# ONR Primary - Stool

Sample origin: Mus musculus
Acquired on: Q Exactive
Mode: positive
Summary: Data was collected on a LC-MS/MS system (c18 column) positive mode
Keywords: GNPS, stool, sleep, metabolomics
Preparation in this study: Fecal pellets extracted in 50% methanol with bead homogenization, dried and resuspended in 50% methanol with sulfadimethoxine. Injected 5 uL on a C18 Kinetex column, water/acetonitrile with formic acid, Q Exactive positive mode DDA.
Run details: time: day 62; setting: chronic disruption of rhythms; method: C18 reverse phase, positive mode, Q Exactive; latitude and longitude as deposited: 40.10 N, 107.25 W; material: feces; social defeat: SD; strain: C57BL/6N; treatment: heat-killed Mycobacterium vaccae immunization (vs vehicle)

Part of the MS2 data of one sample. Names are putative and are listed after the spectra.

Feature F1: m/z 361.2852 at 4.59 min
+++ [over 50%]: m/z 72.081 [C4H10N+] 344.259 [C22H34NO2+] 361.285 [precursor]
++ [15 to 50%]: m/z 67.055 [C5H7+] 81.070 [C6H9+] 147.080 [C10H11O+] 163.076 [C10H11O2+] 175.076 [C11H11O2+] 273.185 [C18H25O2+]
+ [up to 15%]: m/z 123.117 [C9H15+] 151.076 [C9H11O2+] 227.180 [C17H23+] 245.190 [C17H25O+] 290.211 [C18H28NO2+]
Feature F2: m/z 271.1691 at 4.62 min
+++ [over 50%]: m/z 143.086 [C11H11+] 235.149 [C18H19+]
++ [15 to 50%]: m/z 169.101 [C13H13+] 171.117 [C13H15+] 253.159 [C18H21O+]
+ [up to 15%]: m/z 101.119 240.865
Feature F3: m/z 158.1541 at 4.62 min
+++ [over 50%]: m/z 158.154 [precursor]
++ [15 to 50%]: m/z 102.091 [C5H12NO+]
+ [up to 15%]: m/z 57.070 [C4H9+] 103.095 116.107
Feature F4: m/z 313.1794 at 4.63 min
+++ [over 50%]: m/z 159.081 [C11H11O+] 313.180 [precursor]
++ [15 to 50%]: m/z 185.096 [C13H13O+]
+ [up to 15%]: m/z 91.105 133.101 [C10H13+] 267.175 [C19H23O+]
Feature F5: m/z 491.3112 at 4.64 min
+++ [over 50%]: m/z 84.081 [C5H10N+] 473.301 [C27H41N2O5+]
++ [15 to 50%]: m/z 128.107 [C7H14NO+] 130.086 [C6H12NO2+] 166.159 [C11H20N+] 183.186 [C11H23N2+] 255.171 [C13H23N2O3+] 491.311 [precursor]
+ [up to 15%]: m/z 100.112 [C6H14N+] 128.071 [C6H10NO2+] 201.129 327.198 [C24H25N+•] 405.239 [C22H33N2O5+] 455.290 [C27H39N2O4+]

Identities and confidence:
F1 (361.2852): Composition C22H37N2O2+; not identified further. Estimated probability 0.99.
F2 (271.1691): Composition C18H23O2+; not identified further.
F3 (158.1541): C9H20NO+; most likely C9H19NO as [M+H]+. No structure assigned.
F4 (313.1794): Composition C20H25O3+; not identified further.
F5 (491.3112): Best ion formula, uncertain: C27H43N2O6+.
